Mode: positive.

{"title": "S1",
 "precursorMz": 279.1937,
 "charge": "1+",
 "peak_list": [[69.0686,6.7,"C5H9+"],[81.0684,11.2,"C6H9+"],[93.0683,7.5],[95.0849,17.3,"C7H11+"],[97.1006,6.8,"C7H13+"],[107.0849,14.3,"C8H11+"],[109.1005,13.3,"C8H13+"],[119.0848,7.1,"C9H11+"],[121.0641,7.5,"C8H9O+"],[121.1004,12.3,"C9H13+"],[123.0797,6.8,"C8H11O+"],[123.1160,8.0,"C9H15+"],[131.0847,5.6,"C10H11+"],[133.1004,8.0,"C10H13+"],[135.0797,8.6,"C9H11O+"],[135.1160,14.4,"C10H15+"],[145.1003,16.8,"C11H13+"],[147.1159,8.3,"C11H15+"],[149.0226,6.4],[149.0952,10.3,"C10H13O+"],[159.1159,11.9,"C12H15+"],[163.1107,36.6,"C11H15O+"],[177.1264,7.1,"C12H17O+"],[187.1109,6.9],[187.1471,11.2,"C14H19+ loss of C3H8O3"],[191.1057,9.0,"C12H15O2+ loss of C5H12O"],[193.1211,8.6,"C12H17O2+ loss of C5H10O"],[201.1624,15.7,"C15H21+ loss of C2H6O3"],[205.1211,7.3,"C13H17O2+ loss of C4H10O"],[205.1576,8.6,"C14H21O+ loss of C3H6O2"],[219.1377,13.7,"C14H19O2+ loss of C3H8O"],[219.1729,31.8,"C15H23O+ loss of C2H4O2"],[229.1574,17.4,"C16H21O+ loss of CH6O2"],[247.1678,56.8,"C16H23O2+ loss of CH4O"],[261.1835,12.5,"C17H25O2+ loss of H2O"],[279.1944,100.0,"C17H27O3+ (precursor)"]]}
Annotation: The ion is C17H27O3+. Possibly formed in the source. Confidence 1.00. tR 575 s.

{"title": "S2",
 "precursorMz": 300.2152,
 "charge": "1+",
 "peak_list": [[57.0698,10.2,"C4H9+"],[62.0599,10.0],[69.0696,6.3,"C5H9+"],[71.0851,19.5,"C5H11+"],[71.9375,8.3],[71.9420,7.5],[83.0850,6.5,"C6H11+"],[85.1008,7.8,"C6H13+"],[95.0849,10.6,"C7H11+"],[97.1006,6.2,"C7H13+"],[107.0848,5.1,"C8H11+"],[109.1006,12.7,"C8H13+"],[121.1005,6.0,"C9H13+"],[123.1163,10.0,"C9H15+"],[127.1110,7.5,"C8H15O+"],[135.0796,4.4,"C9H11O+"],[139.0745,5.0,"C8H11O2+"],[153.0898,5.9,"C9H13O2+"],[157.0484,5.6,"C7H9O4+"],[163.1470,10.1,"C12H19+"],[165.1630,16.5,"C12H21+"],[181.0847,10.5],[191.1417,5.1,"C13H19O+"],[195.1010,6.1],[199.0953,4.6,"C10H15O4+"],[205.1572,12.1,"C14H21O+ loss of C2H9NO3"],[209.1527,13.5,"C13H21O2+ loss of C3H9NO2"],[233.1518,11.5,"C15H21O2+ loss of CH9NO2"],[244.2620,22.3],[250.1868,19.0],[251.1624,7.9,"C15H23O3+ loss of CH7NO"],[265.1781,10.5,"C16H25O3+ loss of H2O + NH3"],[268.1973,18.7],[282.2779,5.7],[283.1889,100.0,"C16H27O4+ loss of NH3"],[283.2210,4.5]]}
Annotation: The ion is C16H30NO4+. Confidence 1.00. tR 575 s.

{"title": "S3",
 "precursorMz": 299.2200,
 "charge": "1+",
 "peak_list": [[57.0335,4.5,"C3H5O+"],[67.0539,4.8,"C5H7+"],[69.0696,5.9,"C5H9+"],[71.0488,5.7,"C4H7O+"],[81.0695,11.7,"C6H9+"],[83.0851,4.9,"C6H11+"],[85.0643,4.0,"C5H9O+"],[93.0693,8.8,"C7H9+"],[95.0486,14.9,"C6H7O+"],[95.0849,10.8,"C7H11+"],[97.0642,5.8,"C6H9O+"],[97.1006,4.4,"C7H13+"],[105.0693,3.9],[107.0849,9.4,"C8H11+"],[109.0642,5.2,"C7H9O+"],[109.1006,7.2,"C8H13+"],[111.0797,4.7,"C7H11O+"],[119.0848,5.7,"C9H11+"],[121.1004,7.5,"C9H13+"],[123.1160,3.8],[125.0589,4.0,"C7H9O2+"],[133.1005,7.4,"C10H13+"],[135.1160,4.9,"C10H15+"],[137.0952,4.2,"C9H13O+"],[147.1160,7.6,"C11H15+"],[173.1315,4.1],[189.1627,4.4,"C14H21+"],[203.1784,8.2,"C15H23+ loss of C2H8O4"],[207.1731,8.0,"C14H23O+ loss of C3H8O3"],[213.1627,4.2,"C16H21+ loss of CH10O4"],[221.1888,5.1,"C15H25O+ loss of C2H6O3"],[231.1728,7.1,"C16H23O+ loss of CH8O3"],[239.1989,11.0,"C15H27O2+ loss of C2H4O2"],[249.1835,92.5,"C16H25O2+ loss of CH6O2"],[267.1940,100.0,"C16H27O3+ loss of CH4O"],[281.2101,8.6,"C17H29O3+ loss of H2O"]]}
Annotation: C17H31O4+; most likely C17H30O4 as [M+H]+. No structure assigned. Confidence 0.96. tR 575 s.

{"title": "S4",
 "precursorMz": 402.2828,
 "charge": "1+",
 "peak_list": [[67.0540,5.0,"C5H7+"],[81.0694,12.9,"C6H9+"],[93.0694,7.5,"C7H9+"],[95.0850,11.6,"C7H11+"],[107.0849,7.0,"C8H11+"],[109.1006,9.3,"C8H13+"],[111.0434,15.8,"C6H7O2+"],[119.0848,5.3,"C9H11+"],[121.1004,25.6,"C9H13+"],[123.1160,5.9,"C9H15+"],[131.0846,5.3,"C10H11+"],[133.1004,8.2,"C10H13+"],[135.1160,20.5,"C10H15+"],[147.1159,5.9,"C11H15+"],[153.0902,5.6,"C9H13O2+"],[167.1057,9.7,"C10H15O2+"],[179.1054,7.6,"C11H15O2+"],[181.1212,6.3,"C11H17O2+"],[191.1059,5.1,"C12H15O2+"],[193.1212,15.4,"C12H17O2+"],[195.1005,5.4,"C11H15O3+"],[207.1371,5.1,"C13H19O2+"],[213.1103,5.3,"C11H17O4+"],[215.1783,6.5,"C16H23+"],[227.1263,6.1,"C12H19O4+"],[229.1941,5.0],[239.1785,9.6,"C18H23+"],[257.1885,15.8,"C18H25O+"],[275.1991,92.7,"C18H27O2+"],[277.2145,4.8,"C18H29O2+"],[285.1831,5.8,"C19H25O2+"],[289.2144,17.1,"C19H29O2+"],[303.1936,20.8,"C19H27O3+ loss of C2H13NO3"],[321.2042,100.0,"C19H29O4+ loss of C2H11NO2"],[335.2194,7.2,"C20H31O4+ loss of CH9NO2"],[353.2300,25.7,"C20H33O5+ loss of CH7NO"]]}
Annotation: C21H40NO6+; most likely C21H36O6 as [M+NH4]+. No structure assigned. Confidence 0.99. tR 576 s.

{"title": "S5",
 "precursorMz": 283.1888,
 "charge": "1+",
 "peak_list": [[57.0699,34.6,"C4H9+"],[69.0695,24.4,"C5H9+"],[71.0852,67.9,"C5H11+"],[81.0695,21.9,"C6H9+"],[83.0850,23.6,"C6H11+"],[85.1006,37.6,"C6H13+"],[93.0693,19.2,"C7H9+"],[95.0850,54.9,"C7H11+"],[97.1007,16.4,"C7H13+"],[107.0849,37.6,"C8H11+"],[109.1006,100.0,"C8H13+"],[121.0641,29.6,"C8H9O+"],[121.1004,41.0,"C9H13+"],[123.1161,59.4,"C9H15+"],[125.0589,30.1,"C7H9O2+"],[135.0798,21.9,"C9H11O+"],[135.1161,23.3,"C10H15+"],[139.0746,24.5,"C8H11O2+"],[149.0953,21.9,"C10H13O+"],[151.1472,20.4,"C11H19+"],[153.0900,29.8,"C9H13O2+"],[163.1470,68.8,"C12H19+"],[165.1628,70.4,"C12H21+"],[167.0693,16.1,"C9H11O3+"],[181.0849,42.6,"C10H13O3+"],[181.1576,88.0,"C12H21O+"],[187.1470,19.4,"C14H19+ loss of C2H8O4"],[191.1420,22.2,"C13H19O+ loss of C3H8O3"],[205.1577,44.9,"C14H21O+ loss of C2H6O3"],[209.1521,50.1,"C13H21O2+ loss of C3H6O2"],[223.1673,21.4,"C14H23O2+ loss of C2H4O2"],[233.1522,41.7,"C15H21O2+ loss of CH6O2"],[251.1628,55.4,"C15H23O3+ loss of CH4O"],[265.1790,16.6,"C16H25O3+ loss of H2O"],[269.1734,63.7,"C15H25O4+ loss of CH2"],[283.1895,85.4,"C16H27O4+ (precursor)"]]}
Annotation: The ion is C16H27O4+. Confidence 0.97. tR 576 s.

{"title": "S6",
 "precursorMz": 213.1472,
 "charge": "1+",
 "peak_list": [[55.0542,7.8,"C4H7+"],[57.0334,7.6,"C3H5O+"],[57.0699,5.5,"C4H9+"],[59.0491,2.2],[67.0540,20.9,"C5H7+"],[69.0695,86.7,"C5H9+"],[71.0488,7.4,"C4H7O+"],[79.0538,21.6,"C6H7+"],[81.0694,20.4,"C6H9+"],[83.0486,7.8,"C5H7O+"],[83.0850,19.5,"C6H11+"],[85.0643,5.3,"C5H9O+"],[91.0537,3.5],[93.0693,38.4,"C7H9+"],[95.0849,22.0,"C7H11+"],[97.0642,38.9,"C6H9O+"],[107.0849,40.9,"C8H11+"],[109.1005,11.1,"C8H13+"],[111.0797,11.0,"C7H11O+"],[111.1161,11.7,"C8H15+"],[119.0849,3.5],[121.1004,12.9,"C9H13+ loss of C3H8O3"],[135.1160,100.0,"C10H15+ loss of C2H6O3"],[145.1003,10.3,"C11H13+ loss of CH8O3"],[153.1265,31.1,"C10H17O+ loss of C2H4O2"],[163.1107,7.6,"C11H15O+ loss of CH6O2"]]}
Annotation: The ion is C12H21O3+. Confidence 1.00. tR 576 s.

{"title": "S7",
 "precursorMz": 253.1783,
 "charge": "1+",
 "peak_list": [[67.0540,10.9,"C5H7+"],[69.0695,15.2,"C5H9+"],[81.0694,40.1,"C6H9+"],[83.0850,20.3,"C6H11+"],[91.0538,9.2,"C7H7+"],[93.0693,34.5,"C7H9+"],[95.0849,44.3,"C7H11+"],[97.0643,11.6,"C6H9O+"],[97.1007,9.1,"C7H13+"],[105.0693,15.2,"C8H9+"],[107.0849,17.4,"C8H11+"],[109.0642,88.7,"C7H9O+"],[109.1006,20.4,"C8H13+"],[111.0798,14.5,"C7H11O+"],[119.0848,29.1,"C9H11+"],[121.1004,17.1,"C9H13+"],[123.0797,18.9,"C8H11O+"],[123.1159,9.8,"C9H15+"],[133.1004,28.2,"C10H13+"],[135.1161,10.8,"C10H15+"],[137.0953,25.3,"C9H13O+"],[139.0746,20.3,"C8H11O2+"],[147.1160,17.4,"C11H15+"],[151.1109,9.3,"C10H15O+"],[161.1315,12.4,"C12H17+ loss of C3H8O3"],[165.1264,9.8,"C11H17O+ loss of C4H8O2"],[175.1471,92.6,"C13H19+ loss of C2H6O3"],[179.1422,11.5,"C12H19O+ loss of C3H6O2"],[185.1314,13.8,"C14H17+ loss of CH8O3"],[189.1628,15.8,"C14H21+ loss of CH2O2 + H2O"],[193.1578,24.4,"C13H21O+ loss of C2H4O2"],[203.1419,33.2,"C14H19O+ loss of CH6O2"],[207.1732,16.6,"C14H23O+ loss of CH2O2"],[221.1522,100.0,"C14H21O2+ loss of CH4O"],[235.1678,45.9,"C15H23O2+ loss of H2O"],[253.1786,38.3,"C15H25O3+ (precursor)"]]}
Annotation: C15H25O3+; most likely C15H24O3 as [M+H]+. No structure assigned. Confidence 0.84. tR 576 s.

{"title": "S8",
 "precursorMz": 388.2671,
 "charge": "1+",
 "peak_list": [[81.0696,2.7],[95.0851,4.1,"C7H11+"],[107.0848,2.1],[109.1006,3.9],[111.0431,3.0],[119.0847,3.1],[121.1004,3.3],[123.0797,2.0],[137.0959,3.0],[161.1313,2.2],[165.0902,4.0,"C10H13O2+"],[223.1678,2.7],[243.1736,3.3],[251.1989,7.2,"C16H27O2+"],[254.2463,2.2],[255.2491,4.9],[261.1839,9.2,"C17H25O2+"],[271.1677,3.7],[279.1939,54.8,"C17H27O3+"],[289.1781,13.0,"C18H25O3+ loss of C2H13NO3"],[293.2094,3.7],[303.2300,3.5],[307.1886,100.0,"C18H27O4+ loss of C2H11NO2"],[321.2047,22.2,"C19H29O4+ loss of CH9NO2"],[339.2151,7.6,"C19H31O5+ loss of CH7NO"]]}
Annotation: C20H38NO6+; most likely C20H34O6 as [M+NH4]+. No structure assigned. Confidence 0.97. tR 577 s.

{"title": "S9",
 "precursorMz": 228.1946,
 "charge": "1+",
 "peak_list": [[55.0543,14.3,"C4H7+"],[57.0699,35.3,"C4H9+"],[67.0540,26.2,"C5H7+"],[69.0695,20.8,"C5H9+"],[71.0487,5.2,"C4H7O+"],[71.0851,32.9,"C5H11+"],[81.0694,41.0,"C6H9+"],[83.0850,41.3,"C6H11+"],[85.0643,7.1,"C5H9O+"],[85.1006,20.8,"C6H13+"],[91.0537,5.2,"C7H7+"],[93.0693,12.7,"C7H9+"],[95.0849,100.0,"C7H11+"],[97.0643,9.0,"C6H9O+"],[97.1006,32.7,"C7H13+"],[99.0797,4.2,"C6H11O+"],[105.0693,5.7,"C8H9+"],[107.0849,8.8,"C8H11+"],[109.1006,66.0,"C8H13+"],[111.0797,10.5,"C7H11O+"],[111.1161,5.9,"C8H15+"],[119.0848,17.2,"C9H11+"],[121.1004,7.3,"C9H13+"],[123.0795,6.6,"C8H11O+"],[123.1161,9.4,"C9H15+"],[133.1004,18.2,"C10H13+ loss of C3H13NO2"],[135.1159,7.5,"C10H15+ loss of C3H11NO2"],[137.0955,9.7],[147.1158,10.6,"C11H15+ loss of C2H11NO2"],[149.1316,7.6,"C11H17+ loss of C2H9NO2"],[151.1111,4.9,"C10H15O+ loss of C3H11NO"],[151.1472,12.6,"C11H19+ loss of C2H7NO2"],[175.1471,66.1,"C13H19+ loss of 2 H2O + NH3"],[193.1576,31.5,"C13H21O+ loss of H2O + NH3"],[211.1676,12.2,"C13H23O2+ loss of NH3"],[228.1957,12.7,"C13H26NO2+ (precursor)"]]}
Annotation: The ion is C13H26NO2+. Likely class: Fatty Acyls. Confidence 1.00. tR 578 s.

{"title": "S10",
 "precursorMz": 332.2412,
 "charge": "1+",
 "peak_list": [[69.0697,2.9],[81.0694,3.2],[93.0693,2.1],[95.0853,3.8],[101.0589,2.9],[109.1010,2.3],[111.0432,3.1],[113.0589,7.9,"C6H9O2+"],[115.0744,3.2],[121.1005,3.8],[125.0595,2.2],[149.0947,2.7],[163.1475,3.1],[181.1577,29.8,"C12H21O+"],[187.1466,2.1],[195.1736,4.3,"C13H23O+"],[205.1578,4.0],[209.1532,2.7],[215.1421,2.8],[223.1678,15.4,"C14H23O2+"],[224.0953,2.3],[229.1791,2.2],[233.1519,4.6,"C15H21O2+ loss of C2H13NO3"],[234.2431,2.1],[237.1828,3.5],[251.1622,27.4,"C15H23O3+ loss of C2H11NO2"],[255.1942,4.5,"C15H27O3+ loss of C2H7NO2"],[269.1444,4.1],[269.1732,100.0,"C15H25O4+ loss of C2H9NO"],[283.1884,22.6,"C16H27O4+ loss of CH7NO"]]}
Annotation: C17H34NO5+; most likely C17H30O5 as [M+NH4]+. No structure assigned. Confidence 0.97. tR 579 s.

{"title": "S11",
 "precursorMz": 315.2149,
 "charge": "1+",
 "peak_list": [[67.0540,8.2,"C5H7+"],[69.0694,12.3,"C5H9+"],[81.0695,16.4,"C6H9+"],[83.0851,8.5,"C6H11+"],[93.0693,11.3,"C7H9+"],[95.0850,19.7,"C7H11+"],[97.0643,11.5,"C6H9O+"],[107.0848,12.2,"C8H11+"],[109.1006,16.0,"C8H13+"],[111.0434,7.3,"C6H7O2+"],[113.0590,12.0,"C6H9O2+"],[119.0847,8.1,"C9H11+"],[121.1006,17.3,"C9H13+"],[123.1161,7.7,"C9H15+"],[125.0592,9.6,"C7H9O2+"],[131.0849,8.9,"C10H11+"],[133.1006,7.5,"C10H13+"],[135.0797,6.7,"C9H11O+"],[135.1160,6.7,"C10H15+"],[145.0999,6.8,"C11H13+"],[149.0952,9.9,"C10H13O+"],[163.1470,10.7,"C12H19+"],[173.1312,8.1,"C13H17+"],[181.1576,42.9,"C12H21O+"],[187.1108,11.4],[187.1473,13.1,"C14H19+"],[205.1574,8.8,"C14H21O+"],[209.1522,6.9,"C13H21O2+"],[215.1420,9.0,"C15H19O+"],[223.1676,22.9,"C14H23O2+ loss of C3H8O3"],[233.1521,14.8,"C15H21O2+ loss of C2H10O3"],[241.1214,7.6],[251.1624,44.4,"C15H23O3+ loss of C2H8O2"],[255.1365,10.2],[269.1727,100.0,"C15H25O4+ loss of C2H6O"],[297.1830,10.5]]}
Annotation: C17H31O5+; most likely C17H30O5 as [M+H]+. No structure assigned. Confidence 0.92. tR 579 s.

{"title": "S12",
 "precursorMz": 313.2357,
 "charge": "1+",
 "peak_list": [[57.0698,43.0,"C4H9+"],[67.0540,37.9,"C5H7+"],[69.0695,84.9,"C5H9+"],[81.0694,84.4,"C6H9+"],[83.0850,69.7,"C6H11+"],[85.0642,37.8],[93.0694,40.7,"C7H9+"],[95.0850,100.0,"C7H11+"],[97.0641,31.8,"C6H9O+"],[97.1006,49.2,"C7H13+"],[99.0797,29.2],[105.0694,30.3,"C8H9+"],[107.0849,52.9,"C8H11+"],[109.1006,73.7,"C8H13+"],[111.0798,42.4,"C7H11O+"],[119.0847,39.6,"C9H11+"],[121.1004,65.0,"C9H13+"],[123.1161,45.8,"C9H15+"],[125.0953,31.8,"C8H13O+"],[133.1003,51.1,"C10H13+"],[135.1161,61.6,"C10H15+"],[137.0953,26.4,"C9H13O+"],[147.1160,43.9,"C11H15+"],[149.1316,33.1,"C11H17+"],[161.1315,39.6,"C12H17+"],[181.1212,26.5],[217.1939,58.7,"C16H25+ loss of C2H8O4"],[235.2041,45.0,"C16H27O+ loss of C2H6O3"],[239.1419,28.8],[249.1835,42.5],[253.1570,43.8],[263.1988,67.5,"C17H27O2+ loss of CH6O2"],[277.2146,79.2,"C18H29O2+ loss of 2 H2O"],[281.1515,27.8],[281.2100,51.5,"C17H29O3+ loss of CH4O"],[295.2257,48.3,"C18H31O3+ loss of H2O"]]}
Annotation: Level 3: related to the [M+H]+ ion of Nephrosteranic acid, CCCCCCCCCCCC1OC(=O)C(C)C1C(=O)O, with +CH2 (+14.0157 Da). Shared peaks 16, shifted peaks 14. Likely C18H32O4, observed as [M+H]+. Treat the relationship as a lead only. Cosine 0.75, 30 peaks. tR 579 s.

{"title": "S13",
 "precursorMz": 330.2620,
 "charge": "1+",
 "peak_list": [[57.0698,19.5,"C4H9+"],[67.0539,12.9,"C5H7+"],[69.0695,15.1,"C5H9+"],[71.0851,8.3,"C5H11+"],[72.9798,8.5],[81.0694,23.1,"C6H9+"],[83.0850,18.3,"C6H11+"],[85.0643,35.7,"C5H9O+"],[93.0694,10.4,"C7H9+"],[95.0849,38.0,"C7H11+"],[97.0642,12.4,"C6H9O+"],[97.1007,11.6,"C7H13+"],[99.0800,9.1,"C6H11O+"],[107.0847,10.4,"C8H11+"],[109.1006,20.6,"C8H13+"],[111.0797,32.2,"C7H11O+"],[121.1003,20.2,"C9H13+"],[123.1160,21.9,"C9H15+"],[133.1005,11.6,"C10H13+"],[135.1161,21.6,"C10H15+"],[137.1317,14.0,"C10H17+"],[139.0741,8.4,"C8H11O2+"],[143.0696,8.5,"C7H11O3+"],[147.1158,11.0,"C11H15+"],[149.1314,10.6,"C11H17+"],[161.1314,11.0,"C12H17+"],[189.1110,22.7,"C9H17O4+"],[217.1936,50.9,"C16H25+"],[235.2043,23.2,"C16H27O+ loss of C2H9NO3"],[253.2142,9.3,"C16H29O2+ loss of C2H7NO2"],[256.2615,9.0,"C16H34NO+ loss of C2H2O3"],[263.1992,31.6,"C17H27O2+ loss of CH9NO2"],[270.2061,12.0],[277.2144,9.4,"C18H29O2+ loss of 2 H2O + NH3"],[281.2095,100.0,"C17H29O3+ loss of CH7NO"],[295.2252,18.7,"C18H31O3+ loss of H2O + NH3"]]}
Annotation: The ion is C18H36NO4+. Confidence 1.00. tR 579 s.

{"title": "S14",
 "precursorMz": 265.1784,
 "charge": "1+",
 "peak_list": [[67.0540,3.4,"C5H7+"],[69.0695,4.3,"C5H9+"],[81.0694,7.8,"C6H9+"],[83.0850,3.7,"C6H11+"],[85.0644,3.0],[93.0694,5.4,"C7H9+"],[95.0850,9.1,"C7H11+"],[97.0642,3.0],[107.0849,6.9,"C8H11+"],[109.0642,3.3,"C7H9O+"],[109.1005,8.0,"C8H13+"],[119.0849,4.0,"C9H11+"],[121.1004,8.3,"C9H13+"],[123.1160,4.0,"C9H15+"],[133.1003,4.4,"C10H13+"],[135.0796,4.2,"C9H11O+"],[135.1161,5.6,"C10H15+"],[137.0953,3.5,"C9H13O+"],[145.1003,6.2,"C11H13+"],[147.1160,3.8,"C11H15+"],[149.0954,7.6,"C10H13O+"],[149.1315,3.4],[159.1160,4.4,"C12H15+"],[163.1106,4.8,"C11H15O+"],[173.1315,7.2,"C13H17+ loss of C3H8O3"],[177.0898,6.1,"C11H13O2+ loss of C5H12O"],[187.1471,8.4,"C14H19+ loss of C2H6O3"],[189.1625,3.5,"C14H21+ loss of C2H4O3"],[191.1055,4.0,"C12H15O2+ loss of C4H10O"],[191.1419,6.2],[205.1228,3.2],[205.1576,29.6,"C14H21O+ loss of C2H4O2"],[215.1420,6.5,"C15H19O+ loss of CH6O2"],[233.1522,100.0,"C15H21O2+ loss of CH4O"],[247.1681,5.3,"C16H23O2+ loss of H2O"],[265.1779,25.6,"C16H25O3+ (precursor)"]]}
Annotation: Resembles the [M+H]+ spectrum of 9a-hydroxy-3,4a,5-trimethyl-5,6,7,8,8a,9-hexahydro-4H-benzo[f][1]benzofuran-2-one (CC1=C2CC3(C)C(C)CCCC3CC2(O)OC1=O, m/z 251.1642); the precursor differs by +CH2. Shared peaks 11, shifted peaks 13. Formula C16H24O3, [M+H]+. The scaffold is a hypothesis. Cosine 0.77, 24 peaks. tR 580 s.

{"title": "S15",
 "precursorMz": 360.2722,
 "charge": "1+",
 "peak_list": [[57.0699,8.0,"C4H9+"],[67.0540,7.8,"C5H7+"],[69.0696,12.1,"C5H9+"],[81.0694,20.0,"C6H9+"],[83.0849,10.9,"C6H11+"],[95.0850,24.5,"C7H11+"],[97.1005,8.0,"C7H13+"],[101.0592,8.4,"C5H9O2+"],[107.0850,11.1,"C8H11+"],[109.0640,8.5,"C7H9O+"],[109.1006,20.4,"C8H13+"],[111.0797,9.0,"C7H11O+"],[119.0848,8.6,"C9H11+"],[121.1004,10.2,"C9H13+"],[123.1163,11.6,"C9H15+"],[125.0588,9.1,"C7H9O2+"],[133.1006,7.9,"C10H13+"],[135.1161,10.4,"C10H15+"],[137.0957,10.3,"C9H13O+"],[139.0747,7.3,"C8H11O2+"],[141.0906,7.7,"C8H13O2+"],[155.1058,11.4,"C9H15O2+"],[159.1156,7.3,"C12H15+"],[173.1316,7.1,"C13H17+"],[223.2042,14.4,"C15H27O+"],[247.2042,8.9,"C17H27O+"],[265.2147,30.9,"C17H29O2+ loss of C2H9NO3"],[275.1991,27.5,"C18H27O2+ loss of CH11NO3"],[279.1939,10.4,"C17H27O3+ loss of C2H11NO2"],[279.2301,7.5,"C18H31O2+ loss of CH7NO3"],[283.2249,10.8,"C17H31O3+ loss of C2H7NO2"],[293.1576,8.3],[293.2094,100.0,"C18H29O3+ loss of CH9NO2"],[311.2195,80.4,"C18H31O4+ loss of CH7NO"],[325.2380,14.5],[329.1964,10.0]]}
Annotation: C19H38NO5+; most likely C19H34O5 as [M+NH4]+. No structure assigned. Confidence 0.99. tR 581 s.

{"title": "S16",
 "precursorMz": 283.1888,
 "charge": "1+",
 "peak_list": [[57.0699,34.5,"C4H9+"],[69.0696,22.4,"C5H9+"],[71.0851,53.2,"C5H11+"],[81.0694,22.5,"C6H9+"],[83.0850,36.2,"C6H11+"],[85.1007,34.8,"C6H13+"],[95.0850,61.1,"C7H11+"],[97.1005,15.9,"C7H13+"],[107.0848,32.3,"C8H11+"],[109.1005,81.8,"C8H13+"],[121.1003,33.5,"C9H13+"],[123.1161,58.4,"C9H15+"],[125.0591,22.4,"C7H9O2+"],[135.0796,26.4,"C9H11O+"],[135.1161,15.6,"C10H15+"],[139.0748,15.0,"C8H11O2+"],[151.1472,24.4,"C11H19+"],[153.0899,27.6,"C9H13O2+"],[157.0485,20.9,"C7H9O4+"],[163.1472,56.9,"C12H19+"],[165.1629,49.7,"C12H21+"],[167.0690,15.5,"C9H11O3+"],[171.0642,20.9,"C8H11O4+"],[173.1317,23.3,"C13H17+"],[181.0847,22.5,"C10H13O3+"],[187.1475,17.1,"C14H19+ loss of C2H8O4"],[191.1417,29.3,"C13H19O+ loss of C3H8O3"],[205.1576,41.8,"C14H21O+ loss of C2H6O3"],[207.1367,16.3,"C13H19O2+ loss of C3H8O2"],[209.1523,89.7,"C13H21O2+ loss of C3H6O2"],[223.1670,18.9,"C14H23O2+ loss of C2H4O2"],[227.1262,15.2,"C12H19O4+ loss of C4H8"],[233.1524,41.6,"C15H21O2+ loss of CH6O2"],[251.1627,45.7,"C15H23O3+ loss of CH4O"],[265.1792,19.1,"C16H25O3+ loss of H2O"],[283.1895,100.0,"C16H27O4+ (precursor)"]]}
Annotation: The ion is C16H27O4+. Confidence 1.00. tR 581 s.

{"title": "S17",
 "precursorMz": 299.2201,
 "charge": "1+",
 "peak_list": [[69.0695,34.3,"C5H9+"],[71.0851,20.1,"C5H11+"],[81.0694,22.6,"C6H9+"],[83.0850,25.7,"C6H11+"],[93.0693,12.8,"C7H9+"],[95.0850,35.9,"C7H11+"],[97.1006,25.6,"C7H13+"],[99.0798,31.3,"C6H11O+"],[107.0848,22.0,"C8H11+"],[109.1006,32.9,"C8H13+"],[111.1161,26.9,"C8H15+"],[119.0847,20.8,"C9H11+"],[121.1004,18.2,"C9H13+"],[123.0796,12.6,"C8H11O+"],[123.1161,18.0,"C9H15+"],[133.1004,26.7,"C10H13+"],[135.1159,12.8,"C10H15+"],[137.0954,28.0,"C9H13O+"],[147.1160,21.0,"C11H15+"],[151.1109,46.1,"C10H15O+"],[155.1056,19.0,"C9H15O2+"],[161.1314,16.6,"C12H17+"],[175.1474,11.4],[189.1627,35.8,"C14H21+"],[199.1472,12.1,"C15H19+"],[203.1784,33.9,"C15H23+ loss of C2H8O4"],[207.1369,12.9],[207.1730,25.1,"C14H23O+ loss of C3H8O3"],[217.1573,20.8,"C15H21O+ loss of C2H10O3"],[221.1885,57.4,"C15H25O+ loss of C2H6O3"],[235.1677,60.3,"C15H23O2+ loss of C2H8O2"],[239.1989,21.6,"C15H27O2+ loss of C2H4O2"],[249.1834,79.3,"C16H25O2+ loss of CH6O2"],[267.1939,100.0,"C16H27O3+ loss of CH4O"],[281.2108,11.8],[285.2044,19.9,"C16H29O4+ loss of CH2"]]}
Annotation: C17H31O4+; most likely C17H30O4 as [M+H]+. No structure assigned. Confidence 0.86. tR 581 s.
Structure candidates for C17H30O4 [M+H]+, most likely first: COC(=O)C=CCCCCCCCCCCCC(=O)OC (in silico) (0.12); something else (0.88)

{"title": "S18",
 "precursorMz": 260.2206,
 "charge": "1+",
 "peak_list": [[67.0540,2.7],[69.0696,3.9],[71.0487,2.4],[81.0694,8.4,"C6H9+"],[83.0850,12.6,"C6H11+"],[93.0694,2.1],[95.0849,21.1,"C7H11+"],[97.0644,2.1],[97.1006,3.8],[101.0953,2.1],[109.1005,18.2,"C8H13+"],[111.0799,3.1],[123.1161,3.1],[135.1162,4.6,"C10H15+"],[165.1629,12.7,"C12H21+ loss of C2H9NO3"],[175.1472,12.2,"C13H19+ loss of CH11NO3"],[183.1733,5.1,"C12H23O+ loss of C2H7NO2"],[193.1579,3.6],[211.1681,5.1,"C13H23O2+ loss of CH7NO"],[229.1785,100.0,"C13H25O3+ loss of CH5N"],[243.1941,6.4,"C14H27O3+ loss of NH3"]]}
Annotation: C14H30NO3+; most likely C14H26O3 as [M+NH4]+. No structure assigned. Likely class: Fatty Acyls. Confidence 0.99. tR 581 s.

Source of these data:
Source given for the study: environmental samples
Extract: PPL solid-phase extraction
Method: laboratory 30
Material: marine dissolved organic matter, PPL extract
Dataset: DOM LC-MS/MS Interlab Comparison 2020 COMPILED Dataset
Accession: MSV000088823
